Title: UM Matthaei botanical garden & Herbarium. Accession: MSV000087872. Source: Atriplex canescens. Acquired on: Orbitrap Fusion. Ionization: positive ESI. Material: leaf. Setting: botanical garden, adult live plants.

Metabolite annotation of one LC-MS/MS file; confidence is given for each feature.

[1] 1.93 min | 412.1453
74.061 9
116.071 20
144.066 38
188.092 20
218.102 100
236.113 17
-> Best ion formula, uncertain: C15H26NO12+.
Peak assignments: m/z 74.061 C3H8NO+; m/z 116.071 C5H10NO2+; m/z 144.066 C6H10NO3+; m/z 188.092 C8H14NO4+; m/z 218.102 C9H16NO5+; m/z 236.113 C9H18NO6+

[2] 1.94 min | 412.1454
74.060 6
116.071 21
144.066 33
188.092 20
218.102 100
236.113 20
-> Best ion formula, uncertain: C15H26NO12+.
Peak assignments: m/z 74.060 C3H8NO+; m/z 116.071 C5H10NO2+; m/z 144.066 C6H10NO3+; m/z 188.092 C8H14NO4+; m/z 218.102 C9H16NO5+; m/z 236.113 C9H18NO6+

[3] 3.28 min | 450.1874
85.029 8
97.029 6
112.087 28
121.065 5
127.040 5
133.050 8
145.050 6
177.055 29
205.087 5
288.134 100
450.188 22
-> C21H28N3O8+; most likely C21H27N3O8 as [M+H]+. No structure assigned.
Candidates for C21H27N3O8 [M+H]+, with the chance of each: COc1cc(C=CC(=O)NCCc2cncn2C2OC(CO)C(O)C(O)C2O)ccc1O (in silico): 13%; COc1cc(C=CC(=O)NCCc2cn(C3OC(CO)C(O)C(O)C3O)cn2)ccc1O (in silico): 4%; COc1cc(C=CC(=O)NCCc2c[nH]cn2)ccc1OC1OC(CO)C(O)C(O)C1O (in silico): 3%; something else: 80%
Peak assignments: m/z 85.029 C4H5O2+; m/z 97.029 C5H5O2+; m/z 112.087 C5H10N3+; m/z 121.065 C8H9O+; m/z 127.040 C6H7O3+; m/z 133.050 C5H9O4+; m/z 145.050 C6H9O4+; m/z 177.055 C10H9O3+; m/z 205.087 C12H13O3+; m/z 288.134 C15H18N3O3+; m/z 450.188 C21H28N3O8+ (precursor)

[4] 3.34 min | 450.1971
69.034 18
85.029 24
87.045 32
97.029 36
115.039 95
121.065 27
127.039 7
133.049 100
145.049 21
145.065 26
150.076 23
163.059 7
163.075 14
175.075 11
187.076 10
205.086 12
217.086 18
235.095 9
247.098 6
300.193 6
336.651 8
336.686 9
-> The ion is C19H32NO11+.
Peak assignments: m/z 69.034 C4H5O+; m/z 85.029 C4H5O2+; m/z 87.045 C4H7O2+; m/z 97.029 C5H5O2+; m/z 115.039 C5H7O3+; m/z 121.065 C8H9O+; m/z 127.039 C6H7O3+; m/z 133.049 C5H9O4+; m/z 145.049 C6H9O4+; m/z 145.065 C10H9O+; m/z 150.076 C5H12NO4+; m/z 163.075 C10H11O2+; m/z 175.075 C11H11O2+; m/z 187.076 C12H11O2+; m/z 205.086 C12H13O3+; m/z 217.086 C13H13O3+; m/z 247.098 C14H15O4+

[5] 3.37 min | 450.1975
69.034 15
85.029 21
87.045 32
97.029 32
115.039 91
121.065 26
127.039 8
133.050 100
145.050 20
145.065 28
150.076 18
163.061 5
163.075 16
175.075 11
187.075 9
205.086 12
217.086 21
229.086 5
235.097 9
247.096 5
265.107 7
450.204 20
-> osmanthuside H, OCC1(O)COC(OCC2OC(OCCc3ccc(O)cc3)C(O)C(O)C2O)C1O or a close isomer (C19H28O11, [M+NH4]+).
Peak assignments: m/z 69.034 C4H5O+; m/z 85.029 C4H5O2+; m/z 87.045 C4H7O2+; m/z 97.029 C5H5O2+; m/z 115.039 C5H7O3+; m/z 121.065 C8H9O+; m/z 127.039 C6H7O3+; m/z 133.050 C5H9O4+; m/z 145.050 C6H9O4+; m/z 145.065 C10H9O+; m/z 150.076 C5H12NO4+; m/z 163.061 C6H11O5+; m/z 163.075 C10H11O2+; m/z 175.075 C11H11O2+; m/z 187.075 C12H11O2+; m/z 205.086 C12H13O3+; m/z 217.086 C13H13O3+; m/z 229.086 C14H13O3+; m/z 235.097 C13H15O4+; m/z 247.096 C14H15O4+

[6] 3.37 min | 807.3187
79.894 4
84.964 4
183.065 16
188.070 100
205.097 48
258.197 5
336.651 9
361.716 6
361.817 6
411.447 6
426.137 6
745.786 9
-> Unknown.

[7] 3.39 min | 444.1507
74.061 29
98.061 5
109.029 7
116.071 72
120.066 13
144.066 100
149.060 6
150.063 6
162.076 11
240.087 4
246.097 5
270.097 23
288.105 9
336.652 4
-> C19H26NO11+; most likely C19H25NO11 as [M+H]+. No structure assigned.
Peak assignments: m/z 74.061 C3H8NO+; m/z 98.061 C5H8NO+; m/z 109.029 C6H5O2+; m/z 116.071 C5H10NO2+; m/z 120.066 C4H10NO3+; m/z 144.066 C6H10NO3+; m/z 149.060 C9H9O2+; m/z 162.076 C6H12NO4+; m/z 240.087 C11H14NO5+; m/z 246.097 C10H16NO6+; m/z 270.097 C12H16NO6+

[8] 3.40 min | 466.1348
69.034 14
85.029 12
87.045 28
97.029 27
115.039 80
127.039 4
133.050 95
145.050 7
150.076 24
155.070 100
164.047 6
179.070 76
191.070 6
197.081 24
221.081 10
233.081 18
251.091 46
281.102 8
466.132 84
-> No annotation.

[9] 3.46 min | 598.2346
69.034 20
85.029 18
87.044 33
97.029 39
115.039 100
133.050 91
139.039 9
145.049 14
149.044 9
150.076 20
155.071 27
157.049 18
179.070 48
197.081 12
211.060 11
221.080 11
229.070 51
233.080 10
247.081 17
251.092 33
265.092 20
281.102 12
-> C24H40NO16+; most likely C24H36O16 as [M+NH4]+. No structure assigned.
Peak assignments: m/z 69.034 C4H5O+; m/z 85.029 C4H5O2+; m/z 87.044 C4H7O2+; m/z 97.029 C5H5O2+; m/z 115.039 C5H7O3+; m/z 133.050 C5H9O4+; m/z 139.039 C7H7O3+; m/z 145.049 C6H9O4+; m/z 149.044 C5H9O5+; m/z 150.076 C5H12NO4+; m/z 155.071 C8H11O3+; m/z 157.049 C7H9O4+; m/z 179.070 C10H11O3+; m/z 197.081 C10H13O4+; m/z 211.060 C10H11O5+; m/z 221.080 C12H13O4+; m/z 229.070 C10H13O6+; m/z 233.080 C13H13O4+; m/z 247.081 C10H15O7+; m/z 251.092 C13H15O5+; m/z 265.092 C10H17O8+; m/z 281.102 C14H17O6+

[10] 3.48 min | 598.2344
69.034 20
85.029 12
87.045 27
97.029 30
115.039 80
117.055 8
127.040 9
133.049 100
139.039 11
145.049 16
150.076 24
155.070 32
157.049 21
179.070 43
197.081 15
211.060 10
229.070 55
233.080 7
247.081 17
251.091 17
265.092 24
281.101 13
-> The ion is C24H40NO16+.
Peak assignments: m/z 69.034 C4H5O+; m/z 85.029 C4H5O2+; m/z 87.045 C4H7O2+; m/z 97.029 C5H5O2+; m/z 115.039 C5H7O3+; m/z 117.055 C5H9O3+; m/z 127.040 C6H7O3+; m/z 133.049 C5H9O4+; m/z 139.039 C7H7O3+; m/z 145.049 C6H9O4+; m/z 150.076 C5H12NO4+; m/z 155.070 C8H11O3+; m/z 157.049 C7H9O4+; m/z 179.070 C10H11O3+; m/z 197.081 C10H13O4+; m/z 211.060 C10H11O5+; m/z 229.070 C10H13O6+; m/z 233.080 C13H13O4+; m/z 247.081 C10H15O7+; m/z 251.091 C13H15O5+; m/z 265.092 C10H17O8+; m/z 281.101 C14H17O6+

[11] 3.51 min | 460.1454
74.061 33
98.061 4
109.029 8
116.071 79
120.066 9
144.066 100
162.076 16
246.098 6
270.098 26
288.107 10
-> The ion is C19H26NO12+.
Peak assignments: m/z 74.061 C3H8NO+; m/z 98.061 C5H8NO+; m/z 109.029 C6H5O2+; m/z 116.071 C5H10NO2+; m/z 120.066 C4H10NO3+; m/z 144.066 C6H10NO3+; m/z 162.076 C6H12NO4+; m/z 246.098 C10H16NO6+; m/z 270.098 C12H16NO6+; m/z 288.107 C12H18NO7+

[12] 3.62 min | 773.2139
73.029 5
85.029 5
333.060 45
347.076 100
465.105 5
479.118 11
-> C33H41O21+; most likely C33H40O21 as [M+H]+. No structure assigned.
Peak assignments: m/z 73.029 C3H5O2+; m/z 85.029 C4H5O2+; m/z 333.060 C16H13O8+; m/z 347.076 C17H15O8+; m/z 465.105 C21H21O12+; m/z 479.118 C22H23O12+

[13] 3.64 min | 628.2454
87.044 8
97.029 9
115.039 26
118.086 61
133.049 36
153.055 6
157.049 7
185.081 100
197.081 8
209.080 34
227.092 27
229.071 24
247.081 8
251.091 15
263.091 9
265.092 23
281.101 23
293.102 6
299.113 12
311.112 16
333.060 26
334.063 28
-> The ion is C25H42NO17+.
Peak assignments: m/z 87.044 C4H7O2+; m/z 97.029 C5H5O2+; m/z 115.039 C5H7O3+; m/z 133.049 C5H9O4+; m/z 153.055 C8H9O3+; m/z 157.049 C7H9O4+; m/z 185.081 C9H13O4+; m/z 197.081 C10H13O4+; m/z 209.080 C11H13O4+; m/z 227.092 C11H15O5+; m/z 229.071 C10H13O6+; m/z 247.081 C10H15O7+; m/z 251.091 C13H15O5+; m/z 263.091 C14H15O5+; m/z 265.092 C10H17O8+; m/z 281.101 C14H17O6+; m/z 293.102 C15H17O6+; m/z 299.113 C14H19O7+; m/z 311.112 C15H19O7+; m/z 333.060 C16H13O8+; m/z 334.063 C8H16NO13+

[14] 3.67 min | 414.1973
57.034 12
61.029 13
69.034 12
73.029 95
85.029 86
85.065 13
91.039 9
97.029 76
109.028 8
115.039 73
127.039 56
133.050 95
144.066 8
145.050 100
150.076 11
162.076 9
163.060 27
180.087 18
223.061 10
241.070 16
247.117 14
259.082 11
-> C16H32NO11+; most likely C16H28O11 as [M+NH4]+. No structure assigned.
Candidates for C16H28O11 [M+NH4]+, with the chance of each: CC(C)CC(=O)OC1OC(COC2OCC(O)C(O)C2O)C(O)C(O)C1O (in silico): 13%; CCC(C)C(=O)OC1OC(COC2OCC(O)C(O)C2O)C(O)C(O)C1O: 6%; something else: 81%
Peak assignments: m/z 57.034 C3H5O+; m/z 61.029 C2H5O2+; m/z 69.034 C4H5O+; m/z 73.029 C3H5O2+; m/z 85.029 C4H5O2+; m/z 85.065 C5H9O+; m/z 91.039 C3H7O3+; m/z 97.029 C5H5O2+; m/z 109.028 C6H5O2+; m/z 115.039 C5H7O3+; m/z 127.039 C6H7O3+; m/z 133.050 C5H9O4+; m/z 145.050 C6H9O4+; m/z 150.076 C5H12NO4+; m/z 162.076 C6H12NO4+; m/z 163.060 C6H11O5+; m/z 180.087 C6H14NO5+; m/z 223.061 C11H11O5+; m/z 247.117 C11H19O6+

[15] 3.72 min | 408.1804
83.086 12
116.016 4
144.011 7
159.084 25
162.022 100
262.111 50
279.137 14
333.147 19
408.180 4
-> C16H30N3O7S+; most likely C16H29N3O7S as [M+H]+. No structure assigned.
Candidates for C16H29N3O7S [M+H]+, with the chance of each: CCCC(CCO)SCC(NC(=O)CCC(N)C(=O)O)C(=O)NCC(=O)O: 30%; something else: 70%
Peak assignments: m/z 83.086 C6H11+; m/z 116.016 C4H6NOS+; m/z 144.011 C5H6NO2S+; m/z 159.084 C8H15OS+; m/z 162.022 C5H8NO3S+; m/z 262.111 C11H20NO4S+; m/z 279.137 C11H23N2O4S+; m/z 333.147 C14H25N2O5S+ (C2H5NO2 lost); m/z 408.180 C16H30N3O7S+ (precursor)

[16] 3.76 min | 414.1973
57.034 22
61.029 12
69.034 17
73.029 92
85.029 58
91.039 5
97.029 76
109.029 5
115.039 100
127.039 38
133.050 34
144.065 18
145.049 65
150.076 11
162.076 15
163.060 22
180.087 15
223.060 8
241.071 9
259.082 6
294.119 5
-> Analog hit: 3-Hexenylvicianoside | CCC=CCCOC1OC(COC2OCC(O)C(O)C2O)C(O)C(O)C1O | [M+NH4]+ | delta +1.9793 | +O -CH2. Formula C16H28O11, [M+NH4]+. Treat the relationship as a lead only.
Peak assignments: m/z 57.034 C3H5O+; m/z 61.029 C2H5O2+; m/z 69.034 C4H5O+; m/z 73.029 C3H5O2+; m/z 85.029 C4H5O2+; m/z 91.039 C3H7O3+; m/z 97.029 C5H5O2+; m/z 109.029 C6H5O2+; m/z 115.039 C5H7O3+; m/z 127.039 C6H7O3+; m/z 133.050 C5H9O4+; m/z 145.049 C6H9O4+; m/z 150.076 C5H12NO4+; m/z 163.060 C6H11O5+; m/z 223.060 C11H11O5+

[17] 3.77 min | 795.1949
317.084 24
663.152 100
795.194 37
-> The ion is C33H40NaO21+.
Peak assignments: m/z 317.084 C11H18NaO9+; m/z 663.152 C28H32NaO17+; m/z 795.194 C33H40NaO21+ (precursor)

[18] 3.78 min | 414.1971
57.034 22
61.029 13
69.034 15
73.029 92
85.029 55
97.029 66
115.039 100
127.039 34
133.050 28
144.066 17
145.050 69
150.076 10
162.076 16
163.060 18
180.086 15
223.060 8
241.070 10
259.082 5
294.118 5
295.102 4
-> C16H32NO11+; most likely C16H28O11 as [M+NH4]+. No structure assigned.
Candidates for C16H28O11 [M+NH4]+, with the chance of each: CC(C)CC(=O)OC1OC(COC2OCC(O)C(O)C2O)C(O)C(O)C1O (in silico): 13%; CCC(C)C(=O)OC1OC(COC2OCC(O)C(O)C2O)C(O)C(O)C1O: 6%; something else: 81%
Peak assignments: m/z 57.034 C3H5O+; m/z 61.029 C2H5O2+; m/z 69.034 C4H5O+; m/z 73.029 C3H5O2+; m/z 85.029 C4H5O2+; m/z 97.029 C5H5O2+; m/z 115.039 C5H7O3+; m/z 127.039 C6H7O3+; m/z 133.050 C5H9O4+; m/z 145.050 C6H9O4+; m/z 150.076 C5H12NO4+; m/z 162.076 C6H12NO4+; m/z 163.060 C6H11O5+; m/z 180.086 C6H14NO5+; m/z 223.060 C11H11O5+; m/z 294.118 C11H20NO8+; m/z 295.102 C11H19O9+

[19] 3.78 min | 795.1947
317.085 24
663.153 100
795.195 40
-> The ion is C33H40NaO21+.
Peak assignments: m/z 317.085 C11H18NaO9+; m/z 663.153 C28H32NaO17+; m/z 795.195 C33H40NaO21+ (precursor)

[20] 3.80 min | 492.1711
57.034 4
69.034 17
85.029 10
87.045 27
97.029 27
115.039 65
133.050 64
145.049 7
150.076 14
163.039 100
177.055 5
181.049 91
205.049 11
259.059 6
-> C20H30NO13+; most likely C20H26O13 as [M+NH4]+. No structure assigned. Likely class: Organooxygen compounds.
Candidates for C20H26O13 [M+NH4]+, with the chance of each: Caffeic acid [apiosyl-(1->6)-glucosyl] ester, O=C(C=Cc1ccc(O)c(O)c1)OC1OC(COC2OCC(O)(CO)C2O)C(O)C(O)C1O: 12%; O=C(O)C=Cc1ccc(OC2OC(COC3OCC(O)(CO)C3O)C(O)C(O)C2O)c(O)c1 (in silico): 3%; O=C(O)C=Cc1ccc(OC2OC(CO)C(O)C(O)C2OC2OCC(O)(CO)C2O)c(O)c1 (in silico): 3%; something else: 82%
Peak assignments: m/z 57.034 C3H5O+; m/z 69.034 C4H5O+; m/z 85.029 C4H5O2+; m/z 87.045 C4H7O2+; m/z 97.029 C5H5O2+; m/z 115.039 C5H7O3+; m/z 133.050 C5H9O4+; m/z 145.049 C6H9O4+; m/z 150.076 C5H12NO4+; m/z 163.039 C9H7O3+; m/z 177.055 C10H9O3+; m/z 181.049 C9H9O4+; m/z 205.049 C11H9O4+

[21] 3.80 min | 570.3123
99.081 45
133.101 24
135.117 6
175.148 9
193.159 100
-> C25H48NO13+; most likely C25H44O13 as [M+NH4]+. No structure assigned.
Peak assignments: m/z 99.081 C6H11O+; m/z 133.101 C10H13+; m/z 135.117 C10H15+; m/z 175.148 C13H19+; m/z 193.159 C13H21O+

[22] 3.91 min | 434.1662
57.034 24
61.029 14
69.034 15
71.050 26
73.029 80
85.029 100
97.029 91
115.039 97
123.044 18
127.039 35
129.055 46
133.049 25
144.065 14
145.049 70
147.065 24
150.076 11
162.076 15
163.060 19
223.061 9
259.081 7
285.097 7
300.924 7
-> C18H28NO11+; most likely C18H24O11 as [M+NH4]+. No structure assigned.
Candidates for C18H24O11 [M+NH4]+, with the chance of each: O=C(OC1OC(COC2OCC(O)C(O)C2O)C(O)C(O)C1O)c1ccccc1: 49%; Paeonicluside, O=Cc1ccccc1OC1OC(COC2OCC(O)C(O)C2O)C(O)C(O)C1O: 7%; something else: 44%
Peak assignments: m/z 57.034 C3H5O+; m/z 61.029 C2H5O2+; m/z 69.034 C4H5O+; m/z 71.050 C4H7O+; m/z 73.029 C3H5O2+; m/z 85.029 C4H5O2+; m/z 97.029 C5H5O2+; m/z 115.039 C5H7O3+; m/z 123.044 C7H7O2+; m/z 127.039 C6H7O3+; m/z 129.055 C6H9O3+; m/z 133.049 C5H9O4+; m/z 145.049 C6H9O4+; m/z 147.065 C6H11O4+; m/z 150.076 C5H12NO4+; m/z 162.076 C6H12NO4+; m/z 163.060 C6H11O5+; m/z 223.061 C11H11O5+; m/z 259.081 C11H15O7+; m/z 285.097 C13H17O7+

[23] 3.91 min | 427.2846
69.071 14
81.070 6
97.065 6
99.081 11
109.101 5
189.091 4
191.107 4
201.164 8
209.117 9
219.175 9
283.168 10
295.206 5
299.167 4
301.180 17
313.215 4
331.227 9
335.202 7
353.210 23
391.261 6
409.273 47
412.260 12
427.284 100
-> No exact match. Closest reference: Ecdysterone, CC(C)(O)CCC(O)C(C)(O)C1CCC2(O)C3=C(CCC12C)C1(C)CC(O)C(O)CC1C(=O)C3 ([M+H-2H2O]+ 445.2949), shifted by -18.0106 (-H2O). That gives C27H39O4+. The link is tentative.
Peak assignments: m/z 69.071 C5H9+; m/z 81.070 C6H9+; m/z 97.065 C6H9O+; m/z 99.081 C6H11O+; m/z 191.107 C12H15O2+; m/z 283.168 C19H23O2+; m/z 295.206 C21H27O+; m/z 301.180 C19H25O3+; m/z 331.227 C21H31O3+ (C6H8O lost); m/z 353.210 C23H29O3+ (C4H10O lost); m/z 409.273 C27H37O3+ (H2O lost); m/z 427.284 C27H39O4+ (precursor)

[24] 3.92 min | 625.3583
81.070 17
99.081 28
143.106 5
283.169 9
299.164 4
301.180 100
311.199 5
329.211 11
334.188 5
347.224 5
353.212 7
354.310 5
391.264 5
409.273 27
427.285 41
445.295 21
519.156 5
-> The ion is C33H53O11+.
Peak assignments: m/z 81.070 C6H9+; m/z 99.081 C6H11O+; m/z 143.106 C8H15O2+; m/z 283.169 C19H23O2+; m/z 299.164 C19H23O3+; m/z 301.180 C19H25O3+; m/z 329.211 C21H29O3+; m/z 427.285 C27H39O4+; m/z 445.295 C27H41O5+

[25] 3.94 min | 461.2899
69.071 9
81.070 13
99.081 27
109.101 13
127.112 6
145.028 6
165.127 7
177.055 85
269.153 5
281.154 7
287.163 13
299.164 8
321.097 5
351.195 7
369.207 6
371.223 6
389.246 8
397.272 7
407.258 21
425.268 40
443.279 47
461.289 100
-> The ion is C27H41O6+. Likely class: Steroids and steroid derivatives.
Peak assignments: m/z 69.071 C5H9+; m/z 81.070 C6H9+; m/z 99.081 C6H11O+; m/z 109.101 C8H13+; m/z 127.112 C8H15O+; m/z 145.028 C9H5O2+; m/z 165.127 C11H17O+; m/z 177.055 C10H9O3+; m/z 269.153 C18H21O2+; m/z 287.163 C18H23O3+; m/z 299.164 C19H23O3+; m/z 371.223 C23H31O4+ (C4H10O2 lost); m/z 389.246 C27H33O2+ (H8O4 lost); m/z 407.258 C27H35O3+ (3 H2O lost); m/z 425.268 C27H37O4+ (2 H2O lost); m/z 443.279 C27H39O5+ (H2O lost); m/z 461.289 C27H41O6+ (precursor)
